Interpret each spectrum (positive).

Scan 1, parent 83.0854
strong (>30%): 55.055 [C4H7+] 56.050
medium (5-30%): 53.015 53.039 [C4H5+] 83.085 [C6H11+ (precursor)]
Ion formula C6H11+; adduct and structure open. tR 8.4 min.

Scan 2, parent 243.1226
strong (>30%): 105.070 [C8H9+] 123.080 [C8H11O+] 133.065 [C9H9O+] 137.060 [C8H9O2+] 163.075 [C10H11O2+] 165.091 [C10H13O2+] 181.086 [C10H13O3+] 209.117
medium (5-30%): 79.054 [C6H7+] 81.070 [C6H9+] 95.085 [C7H11+] 119.085 [C9H11+] 131.049 [C9H7O+] 131.086 [C10H11+] 133.101 [C10H13+] 137.096 [C9H13O+] 141.959 145.101 [C11H13+] 147.080 [C10H11O+] 147.117 [C11H15+] 148.052 [C9H8O2+•] 150.068 [C9H10O2+•] 151.075 [C9H11O2+] 160.052 161.059 [C10H9O2+] 161.096 [C11H13O+] 162.067 [C10H10O2+•] 179.106 [C11H15O2+] 184.037 189.092 [C12H13O2+] 191.070 [C11H11O3+] 191.107 198.186 207.102 [C12H15O3+] 207.137 243.122 [C12H19O5+ (precursor)]
Tentative composition C12H19O5+. tR 8.4 min.

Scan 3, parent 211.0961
strong (>30%): 87.044 [C4H7O2+] 105.033 [C7H5O+] 149.060 [C9H9O2+] 151.075 [C9H11O2+] 193.086 [C11H13O3+] 211.096 [C11H15O4+ (precursor)]
medium (5-30%): 79.054 [C6H7+] 81.033 [C5H5O+] 81.070 [C6H9+] 91.054 [C7H7+] 93.070 [C7H9+] 95.049 [C6H7O+] 95.085 [C7H11+] 105.070 [C8H9+] 107.049 [C7H7O+] 107.086 [C8H11+] 109.101 [C8H13+] 119.086 [C9H11+] 121.065 [C8H9O+] 123.044 [C7H7O2+] 123.081 [C8H11O+] 125.060 [C7H9O2+] 128.951 133.065 [C9H9O+] 133.102 [C10H13+] 137.096 [C9H13O+] 147.080 [C10H11O+] 147.117 149.096 [C10H13O+] 151.039 [C8H7O3+] 151.112 165.055 [C9H9O3+] 165.091 [C10H13O2+] 167.070 [C9H11O3+] 175.076 [C11H11O2+] 193.123
Ion formula C11H15O4+; adduct and structure open. tR 8.4 min.

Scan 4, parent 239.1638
strong (>30%): 105.033 [C7H5O+] 163.075 179.143 [C12H19O+] 221.153 [C14H21O2+]
medium (5-30%): 59.049 [C3H7O+] 81.070 [C6H9+] 91.054 [C7H7+] 93.070 [C7H9+] 95.085 [C7H11+] 105.070 [C8H9+] 107.085 [C8H11+] 109.065 [C7H9O+] 109.101 [C8H13+] 119.086 [C9H11+] 121.101 [C9H13+] 123.080 [C8H11O+] 133.101 [C10H13+] 135.117 [C10H15+] 137.060 [C8H9O2+] 137.096 [C9H13O+] 143.086 [C11H11+] 145.101 [C11H13+] 147.081 151.112 [C10H15O+] 161.096 [C11H13O+] 161.132 [C12H17+] 163.112 [C11H15O+] 165.091 [C10H13O2+] 175.112 [C12H15O+] 175.148 [C13H19+] 185.133 [C14H17+] 193.159 [C13H21O+] 203.070 203.143 [C14H19O+] 221.118 222.156
Ion C14H23O3+, likely [M+H]+ of C14H22O3; structure open. tR 8.4 min.

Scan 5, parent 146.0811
strong (>30%): 100.076 [C5H10NO+] 146.081 [C6H12NO3+ (precursor)]
medium (5-30%): 82.065 [C5H8N+] 128.070 [C6H10NO2+]
weak (<5%): 55.054 69.070 73.065 75.026 81.070 83.085 85.028 86.060 91.054 101.079 103.955 104.008 105.070 105.954 119.085 122.019 123.964 124.015 128.951 129.070
Ion C6H12NO3+, likely [M+H]+ of C6H11NO3; structure open. Likely class: Carboxylic acids and derivatives. tR 8.4 min.
Chance of each structure for C6H11NO3 [M+H]+: CN1CC(O)CC1C(=O)O (5%); O=C(O)C1CCC(O)CN1 (5%); O=C(O)C1CC(O)CCN1 (3%); other (87%)

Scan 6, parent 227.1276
strong (>30%): 133.064 [C9H9O+] 137.060 [C8H9O2+] 145.930 163.940 165.091 [C10H13O2+] 181.086 [C10H13O3+]
medium (5-30%): 73.945 79.054 [C6H7+] 93.070 [C7H9+] 95.086 [C7H11+] 96.961 99.969 101.965 105.070 [C8H9+] 105.935 107.085 [C8H11+] 109.064 [C7H9O+] 109.101 [C8H13+] 121.064 [C8H9O+] 121.101 [C9H13+] 123.080 [C8H11O+] 125.096 [C8H13O+] 128.951 135.080 [C9H11O+] 135.117 [C10H15+] 135.945 149.060 [C9H9O2+] 150.068 [C9H10O2+•] 151.112 [C10H15O+] 163.076 [C10H11O2+] 163.111 [C11H15O+] 167.070 [C9H11O3+] 181.050 191.106 [C12H15O2+] 209.081 209.117 [C12H17O3+]
Ion C12H19O4+, likely [M+H]+ of C12H18O4; structure open. tR 8.5 min.

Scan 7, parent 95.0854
strong (>30%): 67.054 [C5H7+] 95.085 [C7H11+ (precursor)]
medium (5-30%): 55.055 [C4H7+] 93.070
weak (<5%): 51.056 53.039 65.039 [C5H5+] 68.057 70.943 77.038 91.054
Ion formula C7H11+; adduct and structure open. Possibly formed in the source. tR 8.5 min.

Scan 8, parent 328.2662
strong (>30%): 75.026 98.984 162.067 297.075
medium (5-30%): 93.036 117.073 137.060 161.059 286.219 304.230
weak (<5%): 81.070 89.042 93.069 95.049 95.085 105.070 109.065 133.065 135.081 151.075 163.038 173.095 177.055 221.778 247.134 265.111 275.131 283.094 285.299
No annotation. tR 8.5 min.

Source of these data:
Organisms in the study include: Bacteria, Fungi
MS platform: Q Exactive Plus
Extract: 50% methanol soak
Method: reverse phase LC-MS/MS, Q Exactive Plus
Material: wood shavings extract
Title: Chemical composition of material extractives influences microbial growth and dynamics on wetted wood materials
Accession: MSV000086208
